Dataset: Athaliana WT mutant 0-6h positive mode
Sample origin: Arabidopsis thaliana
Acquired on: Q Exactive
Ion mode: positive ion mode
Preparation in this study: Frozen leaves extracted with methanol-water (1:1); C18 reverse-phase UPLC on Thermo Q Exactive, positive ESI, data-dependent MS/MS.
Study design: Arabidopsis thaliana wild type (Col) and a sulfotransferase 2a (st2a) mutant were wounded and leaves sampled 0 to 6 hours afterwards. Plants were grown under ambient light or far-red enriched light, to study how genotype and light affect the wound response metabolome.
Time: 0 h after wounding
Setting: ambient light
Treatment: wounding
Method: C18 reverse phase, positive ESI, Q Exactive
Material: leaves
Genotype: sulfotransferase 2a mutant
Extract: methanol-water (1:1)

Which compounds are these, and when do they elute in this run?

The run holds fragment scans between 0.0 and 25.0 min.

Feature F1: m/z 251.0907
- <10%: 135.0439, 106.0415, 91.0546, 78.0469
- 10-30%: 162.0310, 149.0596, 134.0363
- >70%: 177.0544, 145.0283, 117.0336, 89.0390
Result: Fragment formulas: 177.0544 C10H9O3+, 117.0336 C8H5O+. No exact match. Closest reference: IsoFerulic acid, COc1ccc(C=CC(=O)O)cc1O ([M+H]+ 195.0652), shifted by +56.0262 (+C3H4O). Likely C13H14O5, observed as [M+H]+. The formula is firmer than the structure. It comes off at 404 s.

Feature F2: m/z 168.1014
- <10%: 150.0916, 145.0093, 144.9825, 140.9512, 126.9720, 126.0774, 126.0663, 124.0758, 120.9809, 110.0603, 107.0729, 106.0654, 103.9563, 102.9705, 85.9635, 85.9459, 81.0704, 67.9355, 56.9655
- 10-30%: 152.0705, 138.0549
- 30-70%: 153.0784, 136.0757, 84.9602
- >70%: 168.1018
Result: Main product ions: 152.0705 C8H10NO2+, 138.0549 C7H8NO2+, 136.0757 C8H10NO+, 124.0758 C7H10NO+. Ion formula C9H14NO2+; adduct and structure open. It comes off at 494 s.

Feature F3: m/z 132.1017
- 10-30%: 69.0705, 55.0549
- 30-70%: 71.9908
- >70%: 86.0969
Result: Fragments: 86.0969 C5H12N+, 69.0705 C5H9+, 55.0549 C4H7+. Ion C6H14NO2+, likely [M+H]+ of C6H13NO2; structure open. It comes off at 244 s.
Candidates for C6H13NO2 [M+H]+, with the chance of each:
  0.31 Leucine, CC(C)CC(N)C(=O)O
  0.08 Isoleucine, CCC(C)C(N)C(=O)O
  0.61 other

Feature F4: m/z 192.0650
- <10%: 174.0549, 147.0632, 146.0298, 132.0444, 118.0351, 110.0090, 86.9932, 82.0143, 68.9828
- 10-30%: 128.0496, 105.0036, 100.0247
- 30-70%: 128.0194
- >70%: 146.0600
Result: Main product ions: 146.0600 C9H8NO+, 128.0496 C9H6N+. Ion C10H10NO3+, likely [M+H]+ of C10H9NO3; structure open. Class: Indoles and derivatives. It comes off at 361 s.
Candidates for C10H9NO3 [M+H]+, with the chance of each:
  0.21 (2-oxo-2,3-dihydro-1H-indol-3-yl)acetic acid, O=C(O)CC1C(O)=Nc2ccccc21
  0.08 5-hydroxyindole-3-acetic acid, O=C(O)Cc1c[nH]c2ccc(O)cc12
  0.03 3-hydroxy-3-methyl-1H-quinoline-2,4-dione, CC1(O)C(=O)Nc2ccccc2C1=O
  0.68 other

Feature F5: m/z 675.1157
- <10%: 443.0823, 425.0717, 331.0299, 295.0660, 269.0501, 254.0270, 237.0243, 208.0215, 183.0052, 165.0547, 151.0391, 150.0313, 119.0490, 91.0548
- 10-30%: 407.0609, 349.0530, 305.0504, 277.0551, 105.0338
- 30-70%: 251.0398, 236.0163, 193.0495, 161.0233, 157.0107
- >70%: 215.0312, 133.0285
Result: Ion C28H28NaO18+, likely [2M+Na]+ of C14H14O9; structure open. Another ion of the same compound would help confirm this. It comes off at 404 s.

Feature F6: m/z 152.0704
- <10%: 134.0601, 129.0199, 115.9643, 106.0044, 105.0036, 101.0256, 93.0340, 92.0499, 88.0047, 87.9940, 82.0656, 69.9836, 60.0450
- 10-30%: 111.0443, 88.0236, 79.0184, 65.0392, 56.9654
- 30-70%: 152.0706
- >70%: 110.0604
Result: Assigned ions: 110.0604 C6H8NO+, 79.0184 C5H3O+. Ion C8H10NO2+, likely [M+H]+ of C8H9NO2; structure open. It comes off at 327 s.
Candidates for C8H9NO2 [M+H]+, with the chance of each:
  0.24 Acetaminophen, CC(=O)Nc1ccc(O)cc1
  0.76 other

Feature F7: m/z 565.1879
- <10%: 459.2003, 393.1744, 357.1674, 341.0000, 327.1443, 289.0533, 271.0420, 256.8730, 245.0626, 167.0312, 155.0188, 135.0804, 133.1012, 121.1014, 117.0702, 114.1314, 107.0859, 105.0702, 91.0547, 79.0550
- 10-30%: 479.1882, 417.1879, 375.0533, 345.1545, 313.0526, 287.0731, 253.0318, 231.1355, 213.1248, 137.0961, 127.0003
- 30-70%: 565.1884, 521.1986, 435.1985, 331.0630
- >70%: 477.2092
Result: Peaks explained: 521.1986 C24H34NaO11+, 477.2092 C23H34NaO9+, 435.1985 C21H32NaO8+. Ion C25H34NaO13+, likely [M+Na]+ of C25H34O13; structure open. It comes off at 526 s.
Candidates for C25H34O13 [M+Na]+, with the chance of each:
  0.13 CC1=CC(=O)CC(C)(C)C1C=CC(C)OC1OC(COC(=O)CC(=O)O)C(O)C(OC(=O)CC(=O)O)C1O (in silico)
  0.87 other

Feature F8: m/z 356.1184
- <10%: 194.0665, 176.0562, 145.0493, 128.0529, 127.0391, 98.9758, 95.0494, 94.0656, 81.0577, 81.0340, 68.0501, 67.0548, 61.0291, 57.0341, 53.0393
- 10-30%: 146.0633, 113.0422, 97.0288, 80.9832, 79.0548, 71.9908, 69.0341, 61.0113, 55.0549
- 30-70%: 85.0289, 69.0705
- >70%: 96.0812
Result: Peaks explained: 146.0633 C6H12NOS+, 96.0812 C6H10N+, 85.0289 C4H5O2+, 69.0705 C5H9+. Ion C13H26NO6S2+, likely [M+H]+ of C13H25NO6S2; structure open. It comes off at 393 s.
Candidates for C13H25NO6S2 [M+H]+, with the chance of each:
  0.55 5-Methylthiopentyldesulfoglucosinolate, CSCCCCCC(=NO)SC1OC(CO)C(O)C(O)C1O
  0.04 C[S+]([O-])CCCCCC(=N)SC1OC(CO)C(O)C(O)C1O
  0.41 other

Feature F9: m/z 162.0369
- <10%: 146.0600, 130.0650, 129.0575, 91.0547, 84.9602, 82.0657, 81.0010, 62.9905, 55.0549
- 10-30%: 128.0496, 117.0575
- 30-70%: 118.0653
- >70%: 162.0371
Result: Ion formula C9H8NS+; adduct and structure open. It comes off at 369 s.

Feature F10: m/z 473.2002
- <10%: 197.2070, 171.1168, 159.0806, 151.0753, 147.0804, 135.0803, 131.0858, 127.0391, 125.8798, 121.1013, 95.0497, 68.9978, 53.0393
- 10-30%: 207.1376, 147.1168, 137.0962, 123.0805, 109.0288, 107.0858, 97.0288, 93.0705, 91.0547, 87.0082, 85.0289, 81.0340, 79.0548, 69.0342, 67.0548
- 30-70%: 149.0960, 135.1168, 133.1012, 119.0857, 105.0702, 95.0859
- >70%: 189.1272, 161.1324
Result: Peaks explained: 189.1272 C13H17O+, 161.1324 C12H17+, 135.1168 C10H15+, 95.0859 C7H11+. Ion C22H33O11+, likely [M+H]+ of C22H32O11; structure open. It comes off at 431 s.

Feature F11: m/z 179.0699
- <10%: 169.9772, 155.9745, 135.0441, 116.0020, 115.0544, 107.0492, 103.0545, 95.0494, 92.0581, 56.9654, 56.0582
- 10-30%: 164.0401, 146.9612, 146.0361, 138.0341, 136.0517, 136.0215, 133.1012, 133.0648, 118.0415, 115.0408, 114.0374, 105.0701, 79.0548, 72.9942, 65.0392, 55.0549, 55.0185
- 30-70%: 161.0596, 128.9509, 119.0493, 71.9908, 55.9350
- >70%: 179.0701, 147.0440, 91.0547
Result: Assigned ions: 147.0440 C9H7O2+, 119.0493 C8H7O+, 91.0547 C7H7+. Formula C10H10O3, ion [M+H]+. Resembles Coniferyl aldehyde (COc1cc(C=CC=O)ccc1O) but not peak for peak; possibly an isomer. It comes off at 466 s.

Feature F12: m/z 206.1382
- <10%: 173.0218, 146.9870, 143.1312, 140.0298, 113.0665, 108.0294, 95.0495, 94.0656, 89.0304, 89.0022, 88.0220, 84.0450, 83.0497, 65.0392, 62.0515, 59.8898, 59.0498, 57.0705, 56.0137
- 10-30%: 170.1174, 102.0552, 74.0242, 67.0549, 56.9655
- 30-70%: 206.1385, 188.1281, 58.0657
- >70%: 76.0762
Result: Fragment formulas: 188.1281 C9H18NO3+, 76.0762 C3H10NO+, 58.0657 C3H8N+. Ion C9H20NO4+, likely [M+H]+ of C9H19NO4; structure open. It comes off at 295 s.
Candidates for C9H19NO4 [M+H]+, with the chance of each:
  0.26 Dexpanthenol, CC(C)(CO)C(O)C(=O)NCCCO
  0.74 other

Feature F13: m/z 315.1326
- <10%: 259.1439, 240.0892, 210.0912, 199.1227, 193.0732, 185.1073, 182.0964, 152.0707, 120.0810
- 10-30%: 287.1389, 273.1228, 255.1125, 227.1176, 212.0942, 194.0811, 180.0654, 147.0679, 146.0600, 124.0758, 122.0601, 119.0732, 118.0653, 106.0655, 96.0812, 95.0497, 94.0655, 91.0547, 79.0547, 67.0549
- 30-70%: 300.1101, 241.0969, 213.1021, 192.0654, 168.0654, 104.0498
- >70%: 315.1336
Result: Assigned ions: 241.0969 C14H13N2O2+, 213.1021 C13H13N2O+, 192.0654 C10H10NO3+, 180.0654 C9H10NO3+, 168.0654 C8H10NO3+, 104.0498 C7H6N+. Level 4: C17H18N2O4 | [M+H]+. It comes off at 430 s.

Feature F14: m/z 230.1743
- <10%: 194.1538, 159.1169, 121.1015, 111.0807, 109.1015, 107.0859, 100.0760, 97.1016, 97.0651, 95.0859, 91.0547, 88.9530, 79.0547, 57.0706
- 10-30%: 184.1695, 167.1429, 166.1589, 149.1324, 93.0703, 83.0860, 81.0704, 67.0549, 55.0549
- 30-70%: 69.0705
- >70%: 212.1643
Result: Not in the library, but it fragments like Dodecanedioic acid (O=C(O)CCCCCCCCCCC(=O)O) offset by -0.9840 = +HN -O. Likely C12H23NO3, observed as [M+H]+. The link is tentative. It comes off at 546 s.

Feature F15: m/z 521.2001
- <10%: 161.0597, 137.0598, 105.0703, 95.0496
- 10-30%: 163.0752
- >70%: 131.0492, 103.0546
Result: Ion formula C26H33O11+; adduct and structure open. It comes off at 361 s.

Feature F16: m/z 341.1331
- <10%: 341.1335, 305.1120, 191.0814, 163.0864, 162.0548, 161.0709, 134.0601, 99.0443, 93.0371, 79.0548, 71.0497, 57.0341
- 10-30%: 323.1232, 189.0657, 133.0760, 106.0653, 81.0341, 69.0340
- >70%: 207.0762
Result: Assigned ions: 207.0762 C10H11N2O3+, 189.0657 C10H9N2O2+, 133.0760 C8H9N2+, 106.0653 C7H8N+, 81.0341 C5H5O+, 69.0340 C4H5O+. Ion C15H21N2O7+, likely [M+H]+ of C15H20N2O7; structure open. It comes off at 298 s.

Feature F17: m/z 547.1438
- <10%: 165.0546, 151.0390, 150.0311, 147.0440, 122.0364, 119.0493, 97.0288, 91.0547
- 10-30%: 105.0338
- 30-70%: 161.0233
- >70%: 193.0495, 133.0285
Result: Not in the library, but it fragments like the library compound (COc1ccc(C=CC(=O)OC2C(O)CC(O)(C(=O)O)CC2OC(=O)C=Cc2ccc(O)c(O)c2)cc1O) offset by +15.9949 = +O. That gives C26H26O13 ([M+H]+). Most simply an extra oxygen (hydroxylated or oxidized form), position undetermined. The link is tentative. It comes off at 408 s.

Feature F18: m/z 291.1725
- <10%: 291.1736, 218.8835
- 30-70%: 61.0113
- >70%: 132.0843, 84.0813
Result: Fragment formulas: 132.0843 C6H14NS+, 84.0813 C5H10N+, 61.0113 C2H5S+. Ion C13H27N2O3S+, likely [M+H]+ of C13H26N2O3S; structure open. Class: Carboxylic acids and derivatives. It comes off at 362 s.
